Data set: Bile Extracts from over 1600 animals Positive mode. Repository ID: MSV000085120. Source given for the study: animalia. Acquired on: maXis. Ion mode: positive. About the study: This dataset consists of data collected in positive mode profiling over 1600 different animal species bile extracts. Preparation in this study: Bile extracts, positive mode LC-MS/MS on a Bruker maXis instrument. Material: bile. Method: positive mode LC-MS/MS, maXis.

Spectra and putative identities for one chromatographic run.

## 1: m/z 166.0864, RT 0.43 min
mz[102.0485]=26; mz[103.0549]=964 "C8H7+ (CH5NO2 lost)"; mz[104.0576]=49; mz[107.0495]=37; mz[118.0581]=24; mz[119.0727]=34; mz[120.0812]=999 "C8H10N+ phenylalanine immonium"; mz[121.0833]=146; mz[131.0522]=23
Assignment: [M+H]+ of C9H11NO2: Phenylalanine, NC(Cc1ccccc1)C(=O)O. Likely class: Carboxylic acids and derivatives. Estimated probability 0.92.
Possible structures for C9H11NO2 [M+H]+ (probability): Phenylalanine, NC(Cc1ccccc1)C(=O)O, p=92% | none of these, p=8%

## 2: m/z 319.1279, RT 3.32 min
mz[213.1017]=233 "C13H13N2O+"; mz[226.0735]=514; mz[227.1171]=111 "C14H15N2O+ (C2H4O4 lost)"; mz[229.0933]=123; mz[240.0909]=279; mz[241.0960]=999 "C14H13N2O2+ (C2H6O3 lost)"; mz[242.0999]=149; mz[255.1122]=163 "C15H15N2O2+ (CH2O2 + H2O lost)"; mz[256.0969]=298 "C15H14NO3+ (CH5NO2 lost)"; mz[283.1093]=215 "C16H15N2O3+ (2 H2O lost)"
Assignment: C16H19N2O5+; most likely C16H18N2O5 as [M+H]+. No structure assigned. Estimated probability 0.93.
Possible structures for C16H18N2O5 [M+H]+ (probability): C=CC1=C(C)C(O)(C=C2NC(=O)C(CCC(=O)O)=C2C)NC1=O, p=9% | C=CC1=C(C)C(=O)NC1(O)C=C1NC(=O)C(CCC(=O)O)=C1C, p=8% | C=CC1=C(C)C(=O)NC1=CC1(O)NC(=O)C(CCC(=O)O)=C1C, p=5% | none of these, p=78%

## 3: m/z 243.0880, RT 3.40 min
mz[145.0760]=115 "C9H9N2+ (C3H2N2O2 lost)"; mz[170.0739]=156; mz[172.0869]=999 "C10H10N3+ (C2HNO2 lost)"; mz[173.0913]=107; mz[197.0817]=78 "C11H9N4+ (CH2O2 lost)"; mz[198.0651]=430 "C11H8N3O+ (CH3NO lost)"; mz[200.0783]=109; mz[216.0775]=874 "C11H10N3O2+ (HCN lost)"; mz[217.0785]=109; mz[243.0859]=659 "precursor"
Assignment: [M+H]+, C12H10N4O2, Cc1cc2nc3[nH]c(=O)[nH]c(=O)c3nc2cc1C, lumichrome [level 2]. (Organoheterocyclic compounds > Pteridines and derivatives)

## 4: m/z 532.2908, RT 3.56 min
mz[126.0245]=198; mz[197.1274]=188; mz[208.0637]=361 "C7H14NO4S+"; mz[209.1353]=399 "C13H21S+"; mz[225.1651]=344; mz[227.1449]=432; mz[317.2249]=511 "C24H29+"; mz[335.2373]=999; mz[336.2416]=275; mz[460.2552]=502 "C26H38NO4S+ (H8O4 lost)"
Assignment: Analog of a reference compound (CC(CCC(=O)NCCS(=O)(=O)O)C1CCC2C3C(O)CC4CC(=O)CCC4(C)C3CC(O)C12C); mass difference +18.0106, +H2O. (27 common, 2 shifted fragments) That gives C26H46NO8S+. The scaffold is a hypothesis.

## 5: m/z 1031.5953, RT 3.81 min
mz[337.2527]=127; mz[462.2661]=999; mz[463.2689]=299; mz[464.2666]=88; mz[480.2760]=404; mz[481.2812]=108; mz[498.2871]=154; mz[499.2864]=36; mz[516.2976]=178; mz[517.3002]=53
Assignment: The ion is C52H91N2O14S2+. Likely class: Steroids and steroid derivatives. Estimated probability 1.00.
Possible structures for C26H45NO7S [2M+H]+ (probability): Taurocholic acid, CC(CCC(=O)NCCS(=O)(=O)O)C1CCC2C3C(O)CC4CC(O)CCC4(C)C3CC(O)C12C, p=30% | CC1CC(O)CC2CC(O)C3C(CC(O)C4(C)C(C(C)CCC(=O)NCCS(=O)(=O)O)CCC34)C12, p=3% | none of these, p=67%

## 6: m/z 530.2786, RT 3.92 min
mz[126.0228]=569 "C2H8NO3S+"; mz[208.0629]=419 "C7H14NO4S+"; mz[209.1325]=281 "C16H17+"; mz[317.2272]=389; mz[333.2239]=334; mz[335.2363]=623; mz[351.2308]=999 "C24H31O2+"; mz[353.2516]=232; mz[369.2430]=231; mz[460.2529]=431
Assignment: The ion is C26H44NO8S+. Likely class: Steroids and steroid derivatives. Estimated probability 0.96.
Possible structures for C26H43NO8S [M+H]+ (probability): CC(C=CC(=O)NCCS(=O)(=O)O)C1CCC2C3C(O)C(O)C4CC(O)CCC4(C)C3CC(O)C12C, p=12% | CC(CCC(=O)NCCS(=O)(=O)O)C1CCC2C3C(OO)C=C4CC(O)CCC4(C)C3CC(O)C12C (in silico), p=3% | none of these, p=85%

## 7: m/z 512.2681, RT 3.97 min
mz[126.0236]=590 "C2H8NO3S+"; mz[199.1517]=198 "C12H23S+"; mz[208.0674]=320; mz[209.1323]=421 "C16H17+"; mz[227.1441]=399; mz[243.1413]=228 "C13H23O2S+"; mz[333.2181]=657 "C24H29O+"; mz[351.2299]=999 "C24H31O2+"; mz[352.2378]=266; mz[369.2432]=607
Assignment: The ion is C26H42NO7S+. Likely class: Steroids and steroid derivatives. Estimated probability 0.99.
Possible structures (probability): CC(CCC(=O)NCCS(=O)(=O)O)C1CCC2C3C(O)C(O)C4CC(=O)CCC4(C)C3CC(O)C12C as [M+H-H2O]+, p=6% | CC(CCC(=O)NCCS(=O)(=O)O)C1CCC2C3C(=O)CC4CC(=O)CCC4(C)C3CC(O)C12C as [M+H]+ (in silico), p=5% | none of these, p=89%

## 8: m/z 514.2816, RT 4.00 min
mz[126.0224]=210 "C2H8NO3S+"; mz[199.1483]=152 "C15H19+"; mz[227.1431]=355 "C16H19O+"; mz[253.1584]=175 "C18H21O+"; mz[317.2242]=292 "C24H29+"; mz[335.2358]=999 "C24H31O+"; mz[336.2394]=306; mz[353.2463]=352 "C24H33O2+"; mz[460.2496]=315 "C26H38NO4S+ (3 H2O lost)"; mz[478.2619]=222 "C26H40NO5S+ (2 H2O lost)"
Assignment: The ion is C26H44NO7S+. Likely class: Steroids and steroid derivatives. Estimated probability 1.00.

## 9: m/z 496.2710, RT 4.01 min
mz[126.0223]=393 "C2H8NO3S+"; mz[199.1483]=381 "C15H19+"; mz[208.0633]=303 "C7H14NO4S+"; mz[209.1286]=357; mz[213.1615]=253 "C16H21+"; mz[227.1467]=315 "C13H23OS+"; mz[253.1577]=382 "C18H21O+"; mz[317.2252]=393 "C24H29+"; mz[335.2355]=999 "C24H31O+"; mz[353.2479]=331
Assignment: The ion is C26H42NO6S+. Likely class: Steroids and steroid derivatives. Estimated probability 1.00.

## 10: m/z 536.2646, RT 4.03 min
mz[148.0044]=999; mz[335.2322]=51 "C22H32NaO+"; mz[375.2261]=75; mz[393.2394]=181; mz[411.2479]=610 "C24H36NaO4+"; mz[412.2568]=202; mz[500.2403]=147; mz[501.2616]=69; mz[518.2471]=178; mz[536.2621]=198 "precursor"
Assignment: The ion is C26H43NNaO7S+. Likely class: Steroids and steroid derivatives. Estimated probability 0.99.

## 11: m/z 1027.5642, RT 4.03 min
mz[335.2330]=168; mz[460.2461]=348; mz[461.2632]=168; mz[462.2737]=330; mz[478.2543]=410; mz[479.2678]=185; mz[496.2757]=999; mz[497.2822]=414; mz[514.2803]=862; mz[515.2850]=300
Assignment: The ion is C52H87N2O14S2+. Likely class: Steroids and steroid derivatives. Estimated probability 0.99.

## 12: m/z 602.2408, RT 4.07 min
mz[148.0041]=999; mz[150.0052]=83; mz[361.2530]=80; mz[464.2843]=106; mz[486.2621]=989; mz[487.2734]=268; mz[488.2631]=89; mz[502.2068]=80; mz[502.2386]=78; mz[504.2770]=107 "C26H43NNaO5S+ (H2O4S lost)"
Assignment: Level 3: C26H45NO9S2 | [M+Na]+ | CC(CCC(=O)NCCS(=O)(=O)O)C1CCC2C3CCC4CC(OS(=O)(=O)O)CCC4(C)C3CC(O)C12C or isomer Could also be CC(CCC(=O)NCCS(=O)(=O)O)C1CCC2C3C(O)CC4CC(OS(=O)(=O)O)CCC4(C)C3CCC12C.

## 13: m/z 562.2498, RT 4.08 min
mz[126.0221]=868 "C2H8NO3S+"; mz[147.1177]=388 "C11H15+"; mz[175.1529]=333 "C10H23S+"; mz[201.1635]=552 "C15H21+"; mz[208.0603]=772 "C10H10NO4+"; mz[215.1814]=552; mz[321.2551]=521 "C24H33+"; mz[339.2652]=687 "C24H35O+"; mz[464.2842]=999 "C26H42NO4S+ (H2O4S lost)"; mz[465.2805]=400 "C26H41O7+ (H3NOS2 lost)"
Assignment: The ion is C26H44NO8S2+. Likely class: Steroids and steroid derivatives. Estimated probability 1.00.

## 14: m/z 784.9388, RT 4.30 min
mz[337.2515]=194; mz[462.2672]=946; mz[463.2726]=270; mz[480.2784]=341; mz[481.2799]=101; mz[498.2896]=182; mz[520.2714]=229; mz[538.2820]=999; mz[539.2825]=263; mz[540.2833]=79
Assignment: No confident match or formula.

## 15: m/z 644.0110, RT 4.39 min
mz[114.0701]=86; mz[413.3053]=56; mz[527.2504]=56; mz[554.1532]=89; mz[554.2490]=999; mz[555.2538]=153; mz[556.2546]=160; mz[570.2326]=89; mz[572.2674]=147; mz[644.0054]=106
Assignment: No annotation.

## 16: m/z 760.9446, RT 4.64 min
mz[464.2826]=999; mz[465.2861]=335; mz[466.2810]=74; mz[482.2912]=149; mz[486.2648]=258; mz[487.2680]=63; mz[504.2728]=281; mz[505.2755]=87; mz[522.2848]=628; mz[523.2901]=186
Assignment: Unknown.

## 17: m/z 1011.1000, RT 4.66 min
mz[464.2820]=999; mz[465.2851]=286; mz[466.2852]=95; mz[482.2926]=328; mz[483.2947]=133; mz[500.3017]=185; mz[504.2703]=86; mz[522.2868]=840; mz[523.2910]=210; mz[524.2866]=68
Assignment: Unknown.

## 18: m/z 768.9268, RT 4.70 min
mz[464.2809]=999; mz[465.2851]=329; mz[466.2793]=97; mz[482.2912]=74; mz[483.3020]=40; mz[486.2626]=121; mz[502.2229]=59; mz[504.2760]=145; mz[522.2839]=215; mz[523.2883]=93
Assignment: No confident match or formula.

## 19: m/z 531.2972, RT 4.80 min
mz[229.1560]=113 "C16H21O+"; mz[269.1879]=102 "C19H25O+"; mz[297.2161]=108; mz[379.2943]=236; mz[381.3181]=117 "C24H45OS+"; mz[397.3094]=491 "C24H45O2S+"; mz[398.3126]=182; mz[399.3244]=287 "C24H47O2S+"; mz[415.3210]=999 "C24H47O3S+"; mz[416.3242]=245
Assignment: The ion is C27H47O8S+. Likely class: Steroids and steroid derivatives. Estimated probability 0.97.

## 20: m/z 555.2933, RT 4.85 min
mz[250.1129]=58; mz[379.2945]=32; mz[439.3158]=184; mz[440.3207]=52; mz[457.3264]=464 "C27H46NaO4+ (H2O4S lost)"; mz[458.3287]=140; mz[475.3370]=999 "C27H48NaO5+ (SO3 lost)"; mz[476.3409]=312; mz[477.3424]=50; mz[504.3116]=36
Assignment: C27H48NaO8S+; most likely C27H48O8S as [M+Na]+. No structure assigned. Likely class: Steroids and steroid derivatives. Estimated probability 0.97.

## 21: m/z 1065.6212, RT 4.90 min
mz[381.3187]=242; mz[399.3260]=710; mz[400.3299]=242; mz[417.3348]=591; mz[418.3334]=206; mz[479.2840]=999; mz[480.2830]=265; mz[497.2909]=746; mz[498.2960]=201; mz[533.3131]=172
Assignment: The ion is C54H97O16S2+. Likely class: Steroids and steroid derivatives. Estimated probability 1.00.
Possible structures for C27H48O8S [2M+H]+ (probability): 5b-Cyprinol sulfate, CC(CCCC(CO)COS(=O)(=O)O)C1CCC2C3C(O)CC4CC(O)CCC4(C)C3CC(O)C12C, p=24% | CC(CCCC(CO)COS(=O)(=O)O)C1CCC2C3C(O)CC4CC(O)CCC4(C)C3C(O)CC12C, p=7% | CC(CCCC(C)(O)COS(=O)(=O)O)C1CCC2C3C(O)CC4CC(O)CCC4(C)C3CC(O)C12C, p=3% | none of these, p=66%

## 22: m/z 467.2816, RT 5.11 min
mz[147.1161]=259 "C11H15+"; mz[159.1165]=315 "C12H15+"; mz[173.1343]=212; mz[213.1634]=357 "C16H21+"; mz[227.1808]=186; mz[243.2097]=303 "C18H27+"; mz[253.1983]=237 "C16H29S+"; mz[351.3023]=999; mz[352.3034]=310; mz[369.3174]=375 "C26H41O+ (H2O4S lost)"
Assignment: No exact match. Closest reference: a known compound, CC(CCCC(C)(O)COS(=O)(=O)O)C1CCC2C3C(O)CC4CC(O)CCC4(C)C3CC(O)C12C ([M+H-2H2O]+ 497.2931), shifted by -30.0106 (-CH2O). (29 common, 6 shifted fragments) Ion formula C26H43O5S+. The link is tentative.

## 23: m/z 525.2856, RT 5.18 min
mz[148.0054]=153; mz[184.0732]=73; mz[427.3152]=999 "C26H44NaO3+ (H2O4S lost)"; mz[428.2741]=85; mz[428.3203]=268; mz[429.3194]=76; mz[445.3288]=812 "C26H46NaO4+ (SO3 lost)"; mz[446.3299]=238; mz[447.3288]=114; mz[487.2706]=69
Assignment: C26H46NaO7S+; most likely C26H46O7S as [M+Na]+. No structure assigned. Likely class: Steroids and steroid derivatives. Estimated probability 0.91.

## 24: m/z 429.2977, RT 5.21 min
mz[133.0987]=157; mz[145.1023]=233 "C11H13+"; mz[159.1182]=260 "C12H15+"; mz[213.1661]=202 "C16H21+"; mz[239.1814]=193 "C18H23+"; mz[241.1937]=160 "C18H25+"; mz[255.2121]=199 "C19H27+"; mz[413.3026]=999; mz[414.2989]=219; mz[429.2981]=377 "precursor"
Assignment: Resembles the [M+H-2H2O]+ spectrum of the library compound (CC(CCCC(CO)C(=O)O)C1CCC2C3C(O)CC4CC(O)CCC4(C)C3CC(O)C12C, m/z 431.3156); the precursor differs by -H2. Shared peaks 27, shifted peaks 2. Ion formula C27H41O4+. The formula is firmer than the structure.

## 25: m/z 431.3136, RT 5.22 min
mz[137.0456]=219; mz[145.1007]=358 "C11H13+"; mz[159.1188]=243; mz[199.1469]=193 "C15H19+"; mz[213.1632]=287 "C16H21+"; mz[227.1791]=187 "C17H23+"; mz[255.2083]=218 "C19H27+"; mz[367.2973]=340 "C26H39O+ (CH2O2 + H2O lost)"; mz[413.3018]=999 "C27H41O3+ (H2O lost)"; mz[414.3097]=300
Assignment: The ion is C27H43O4+. Likely class: Steroids and steroid derivatives. Estimated probability 1.00.

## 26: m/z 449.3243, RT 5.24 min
mz[133.1002]=192 "C10H13+"; mz[145.1006]=229 "C11H13+"; mz[161.1334]=209 "C12H17+"; mz[199.1468]=180 "C15H19+"; mz[213.1604]=239; mz[241.1930]=190 "C18H25+"; mz[255.2109]=283 "C19H27+"; mz[367.3004]=203 "C26H39O+ (CH6O4 lost)"; mz[413.3060]=999 "C27H41O3+ (2 H2O lost)"; mz[414.3044]=257
Assignment: The ion is C27H45O5+. Likely class: Steroids and steroid derivatives. Estimated probability 1.00.

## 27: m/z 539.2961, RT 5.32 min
mz[184.0714]=22; mz[423.3199]=26; mz[439.3183]=36; mz[441.3312]=999 "C27H46NaO3+ (H2O4S lost)"; mz[442.3344]=293; mz[443.3423]=54; mz[459.3450]=300 "C27H48NaO4+ (SO3 lost)"; mz[460.3466]=83
Assignment: C27H48NaO7S+; most likely C27H48O7S as [M+Na]+. No structure assigned. Likely class: Steroids and steroid derivatives. Estimated probability 0.99.

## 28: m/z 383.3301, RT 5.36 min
mz[95.0850]=512 "C7H11+"; mz[133.0994]=583 "C10H13+"; mz[145.1023]=665 "C11H13+"; mz[147.1171]=999 "C11H15+"; mz[159.1165]=634 "C12H15+"; mz[201.1623]=679 "C15H21+"; mz[215.1797]=551 "C16H23+"; mz[257.2258]=577 "C19H29+"; mz[365.3166]=666 "C27H41+ (H2O lost)"; mz[383.3285]=753 "precursor"
Assignment: The ion is C27H43O+. Likely class: Steroids and steroid derivatives. Estimated probability 1.00.

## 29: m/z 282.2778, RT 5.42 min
mz[95.0848]=91 "C7H11+"; mz[96.0826]=51 "C6H10N+"; mz[97.1023]=53 "C7H13+"; mz[135.1154]=55 "C10H15+"; mz[252.2676]=403 "C17H34N+ (CH2O lost)"; mz[253.2728]=100; mz[256.0031]=54; mz[264.2677]=441 "C18H34N+ (H2O lost)"; mz[265.2694]=131; mz[282.2778]=999 "precursor"
Assignment: The ion is C18H36NO+. Estimated probability 1.00.

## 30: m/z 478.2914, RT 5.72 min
mz[104.1039]=153; mz[105.0733]=81; mz[109.1012]=109 "C8H13+"; mz[155.0099]=83 "C3H8O5P+"; mz[175.1518]=95; mz[184.0746]=494; mz[306.2758]=206 "C20H36NO+"; mz[337.2704]=999 "C21H37O3+"; mz[338.2624]=151; mz[338.2834]=194 "C17H41NO3P+"
Assignment: The ion is C23H45NO7P+. Likely class: Glycerophospholipids. Estimated probability 0.99.

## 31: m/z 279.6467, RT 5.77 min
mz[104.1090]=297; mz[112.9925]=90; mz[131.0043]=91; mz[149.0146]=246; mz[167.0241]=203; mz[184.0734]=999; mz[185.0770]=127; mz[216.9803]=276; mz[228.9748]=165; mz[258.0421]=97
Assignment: No confident match or formula.

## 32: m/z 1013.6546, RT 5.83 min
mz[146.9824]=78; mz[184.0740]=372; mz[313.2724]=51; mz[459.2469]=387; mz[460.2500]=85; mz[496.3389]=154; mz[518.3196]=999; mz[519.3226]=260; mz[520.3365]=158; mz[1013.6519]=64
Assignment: The ion is C48H100N2NaO14P2+. Likely class: Glycerophospholipids. Estimated probability 0.99.

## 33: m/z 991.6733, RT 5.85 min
mz[104.1083]=111 "C5H14NO+"; mz[184.0734]=999 "C5H15NO4P+"; mz[185.0755]=60; mz[459.2348]=83; mz[476.2722]=57; mz[496.3413]=433; mz[497.3499]=80; mz[518.3215]=227; mz[519.3029]=43; mz[542.3275]=61
Assignment: The ion is C48H101N2O14P2+. Likely class: Glycerophospholipids. Estimated probability 0.98.

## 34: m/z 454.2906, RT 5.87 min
mz[95.0854]=32; mz[98.9847]=30; mz[155.0116]=47; mz[173.0196]=25; mz[239.2362]=29; mz[257.2476]=24; mz[282.2780]=204 "C18H36NO+"; mz[283.2850]=36; mz[313.2721]=999 "C19H37O3+"; mz[314.2754]=190
Assignment: [M+H]+ of LPE 16:0, C21H44NO7P (rule-based lipid annotation).

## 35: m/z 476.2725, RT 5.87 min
mz[120.9665]=183; mz[145.9994]=98; mz[195.0007]=434; mz[239.2374]=118; mz[313.2360]=161; mz[313.2752]=513 "C19H37O3+"; mz[314.2782]=133; mz[415.2177]=157 "C19H37NaO6P+ (C2H7NO lost)"; mz[433.2312]=999 "C19H39NaO7P+ (C2H5N lost)"; mz[434.2333]=264
Assignment: C21H44NO7P, [M+Na]+: LPE 16:0 or an isomer (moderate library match). Compound class: lysophosphatidylethanolamine.

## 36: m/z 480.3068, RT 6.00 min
mz[98.9839]=34; mz[104.1065]=104 "C5H14NO+"; mz[155.0105]=36; mz[173.0210]=32; mz[184.0737]=164; mz[265.2449]=29; mz[308.2925]=198 "C20H38NO+"; mz[309.2983]=32; mz[339.2873]=999 "C21H39O3+"; mz[340.2897]=218
Assignment: The ion is C23H47NO7P+. Likely class: Glycerophospholipids. Estimated probability 1.00.

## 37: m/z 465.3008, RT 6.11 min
mz[98.9855]=321; mz[135.1170]=675 "C10H15+"; mz[147.1177]=440 "C11H15+"; mz[161.1331]=447 "C12H17+"; mz[189.1607]=452; mz[201.1614]=372 "C15H21+"; mz[203.1788]=392 "C15H23+"; mz[215.1783]=999 "C16H23+"; mz[327.2915]=813; mz[465.3001]=520 "precursor"
Assignment: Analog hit: 5beta-Cholestane-3alpha,7alpha,26-triol | CC(CO)CCCC(C)C1CCC2C3C(O)CC4CC(O)CCC4(C)C3CCC12C | [M+H-2H2O]+ | delta +79.9568 | +O3S. (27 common, 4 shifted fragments) Ion formula C27H45O4S+. The link is tentative.

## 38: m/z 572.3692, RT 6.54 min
mz[104.1086]=496 "C5H14NO+"; mz[132.1396]=268 "C7H18NO+"; mz[146.9825]=272; mz[367.3143]=208; mz[465.2251]=143; mz[483.2435]=146; mz[487.2824]=212 "C23H45NaO7P+ (C5H11N lost)"; mz[513.2940]=999 "C25H47NaO7P+ (C3H9N lost)"; mz[514.2999]=345; mz[515.3043]=140
Assignment: C28H56NNaO7P+; most likely C28H56NO7P as [M+Na]+. No structure assigned. Likely class: Glycerophospholipids. Estimated probability 0.92.
